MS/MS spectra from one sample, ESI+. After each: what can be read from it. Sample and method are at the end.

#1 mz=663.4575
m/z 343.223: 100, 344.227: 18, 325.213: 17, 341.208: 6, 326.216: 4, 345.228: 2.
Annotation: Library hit: 5-(1,2,4a,5-tetramethyl-7-oxo-3,4,8,8a-tetrahydro-2H-naphthalen-1-yl)-3-methylpentanoic acid; C20H32O3; [2M+Na]+; CC1=CC(=O)CC2C1(C)CCC(C)C2(C)CCC(C)CC(=O)O. Class: Lipids and lipid-like molecules / Prenol lipids. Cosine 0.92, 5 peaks. RT = 7.0 min

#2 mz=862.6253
m/z 264.269: 100 C18H34N+, 520.510: 55 C34H66NO2+, 521.509: 30, 184.072: 27, 265.270: 25, 284.003: 24, 502.492: 17, 268.001: 15, 282.287: 11, 845.615: 8, 339.297: 8, 252.275: 7, 844.529: 7, 577.516: 6, 285.001: 6, 522.512: 6, 625.514: 6, 203.187: 5.
Annotation: C46H87NO13, [M+H]+: Hex2Cer 18:1;O2/16:0 or an isomer (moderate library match). (dihexosylceramide). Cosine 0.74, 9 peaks. RT = 10.2 min

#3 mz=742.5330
m/z 184.074: 100, 601.519: 17 C39H69O4+ (C2H8NO4P lost), 602.522: 12 C35H73NO4P+ (C6H4O4 lost), 184.033: 9, 599.492: 8, 123.110: 8, 605.556: 7, 265.265: 7, 168.061: 6, 98.095: 6 C6H12N+, 165.162: 6 C12H21+, 207.212: 6 C15H27+, 266.268: 6, 565.306: 6, 146.981: 6, 97.104: 6, 373.055: 6, 280.270: 5.
Annotation: Ion formula C41H77NO8P+; adduct and structure open. Class: Glycerophospholipids. (p = 1.00). RT = 8.4 min

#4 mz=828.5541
m/z 184.072: 100, 185.076: 21, 284.000: 13, 305.991: 11, 647.525: 11, 208.000: 11 C5H7NO6P+, 828.552: 8 C48H79NO8P+ precursor, 769.473: 7 C45H70O8P+ (C3H9N lost), 131.091: 7, 291.226: 6, 745.459: 6, 826.656: 5, 281.997: 5.
Annotation: Likely formula C48H78NO8P ([M+H]+, ion C48H79NO8P+). Class: Glycerophospholipids. (p = 1.00). RT = 9.8 min

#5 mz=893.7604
m/z 429.372: 100 C29H49O2+, 430.375: 36, 165.092: 14 C10H13O2+, 431.378: 5, 163.113: 4, 166.093: 4, 261.187: 3, 275.197: 3, 191.107: 3, 289.215: 2, 429.270: 2, 317.257: 2.
Annotation: Ion formula C58H101O6+; adduct and structure open. (p = 0.95). RT = 10.4 min

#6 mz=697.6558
m/z 360.324: 100, 361.330: 33, 184.077: 26, 369.349: 19, 362.338: 9 C22H45NNaO+, 293.210: 8, 370.347: 6, 238.166: 6, 185.083: 6, 177.167: 5, 285.009: 5, 363.346: 5.
Annotation: Ion formula C44H86N2NaO2+; adduct and structure open. This ion alone may not settle the call. (p = 0.91). RT = 9.7 min

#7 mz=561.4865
m/z 245.228: 100 C18H29+, 133.101: 80 C10H13+, 175.147: 79 C13H19+, 95.087: 75 C7H11+, 109.100: 75 C8H13+, 147.117: 69 C11H15+, 97.100: 67 C7H13+, 123.117: 61 C9H15+, 137.132: 61 C10H17+, 111.117: 59 C8H15+, 151.111: 58 C10H15O+, 161.132: 55 C12H17+, 263.236: 54 C18H31O+, 121.102: 50 C9H13+, 119.084: 47 C9H11+, 135.117: 45 C10H15+, 179.143: 44 C12H19O+, 107.087: 38 C8H11+.
Annotation: Ion formula C36H65O4+; adduct and structure open. Class: Fatty Acyls. (p = 1.00). RT = 8.3 min

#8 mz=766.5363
m/z 625.520: 100 C41H69O4+ (C2H8NO4P lost), 339.287: 81 C21H39O3+, 184.073: 57, 626.521: 56 C37H73NO4P+ (C6H4O4 lost), 203.177: 29 C15H23+, 627.532: 18 C41H71O4+ (C2H6NO4P lost), 185.075: 17, 133.101: 16 C10H13+, 121.100: 12 C9H13+, 308.296: 11 C20H38NO+, 330.275: 10, 95.088: 10, 135.114: 9, 119.085: 9 C9H11+, 105.069: 9 C8H9+, 340.291: 8, 147.112: 8, 265.256: 8.
Annotation: Ion formula C43H77NO8P+; adduct and structure open. Class: Glycerophospholipids. (p = 0.99). RT = 9.4 min

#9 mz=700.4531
m/z 184.073: 100, 517.385: 43, 641.382: 18 C32H59NaO9P+ (C3H9N lost), 146.980: 16 C2H5NaO4P+, 518.392: 12, 700.451: 10 C35H68NNaO9P+ precursor, 642.383: 8, 519.391: 7, 184.045: 7, 495.408: 5, 86.096: 5 C5H12N+, 514.454: 4, 357.106: 3, 496.423: 2, 369.347: 2, 186.077: 2, 469.269: 2.
Annotation: Ion formula C35H68NNaO9P+; adduct and structure open. Class: Glycerophospholipids. (p = 0.98). RT = 8.7 min

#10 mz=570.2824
m/z 385.273: 100, 386.275: 22, 105.068: 20 C8H9+, 107.082: 17, 95.085: 15 C7H11+, 131.084: 13 C10H11+, 143.085: 13 C11H11+, 159.116: 12 C12H15+, 171.118: 12 C13H15+, 145.101: 11 C11H13+, 119.086: 10 C9H11+, 93.068: 10, 129.068: 10, 135.115: 9 C10H15+, 207.994: 9, 117.070: 9 C9H9+, 147.116: 9 C11H15+, 147.083: 8.
Annotation: C28H44NO9P, [M+H]+: LPS 22:6 or an isomer (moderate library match). Compound class: lysophosphatidylserine. RT = 6.3 min

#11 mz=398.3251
m/z 85.029: 100 C4H5O2+, 144.100: 36, 184.072: 18, 237.219: 12 C16H29O+ (C7H15NO3 lost), 121.096: 8, 95.086: 7 C7H11+, 109.099: 7, 250.943: 5, 182.024: 5, 74.975: 5, 129.074: 5, 136.118: 5, 139.108: 5, 149.983: 5, 93.068: 5 C7H9+, 97.066: 5 C6H9O+, 198.963: 5, 225.981: 5.
Annotation: Ion formula C23H44NO4+; adduct and structure open. Class: Fatty Acyls. (p = 0.99). RT = 7.0 min

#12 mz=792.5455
m/z 184.073: 100, 185.075: 14, 649.516: 10, 650.522: 9 C39H73NO4P+ (C6H6O4 lost), 186.078: 5, 789.544: 2.
Annotation: Best ion formula, uncertain: C45H79NO8P+. RT = 8.4 min

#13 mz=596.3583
m/z 184.073: 100, 104.107: 22 C5H14NO+, 104.089: 11, 216.984: 7, 185.077: 6, 185.040: 5, 125.000: 5 C2H6O4P+, 217.198: 5, 560.301: 5, 159.064: 4, 155.013: 4, 259.204: 4, 465.317: 4, 198.963: 4, 302.142: 3.
Annotation: Likely formula C28H54NO10P ([M+H]+, ion C28H55NO10P+). Class: Glycerophospholipids. (p = 0.90). RT = 6.9 min.
Ranked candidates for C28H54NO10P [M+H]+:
- 16% CCCCCC(O)C=CC1C(O)CC(O)C1CCCCCCC(=O)OC(CO)COP(=O)([O-])OCC[N+](C)(C)C (in silico)
- 84% not listed

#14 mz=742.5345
m/z 184.073: 100, 599.504: 14 C39H67O4+ (C2H10NO4P lost), 601.526: 14, 245.225: 8 C18H29+, 600.499: 8 C38H66NO4+ (C3H11O4P lost), 97.100: 7 C7H13+, 605.534: 6, 185.076: 5, 147.120: 5, 370.354: 5, 164.082: 5, 104.109: 5, 165.164: 5 C12H21+, 239.099: 5, 581.446: 5, 601.478: 5, 135.110: 5, 153.133: 5.
Annotation: Ion formula C41H77NO8P+; adduct and structure open. Class: Glycerophospholipids. (p = 0.91). RT = 7.7 min

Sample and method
Sample origin: Mus musculus
Acquired on: maXis
Study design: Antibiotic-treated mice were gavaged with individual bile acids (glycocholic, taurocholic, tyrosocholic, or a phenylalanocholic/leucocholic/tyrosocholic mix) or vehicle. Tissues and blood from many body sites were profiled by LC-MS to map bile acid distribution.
Health: healthy
Treatment: gavage of Taurocholic acid
Method: C18 reverse phase, ESI positive, maXis Impact HD
Background: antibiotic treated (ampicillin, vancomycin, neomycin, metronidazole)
Extract: methanol-water (7:3)
Material: blood
Study: Antibiotic Mice All Tissue
MassIVE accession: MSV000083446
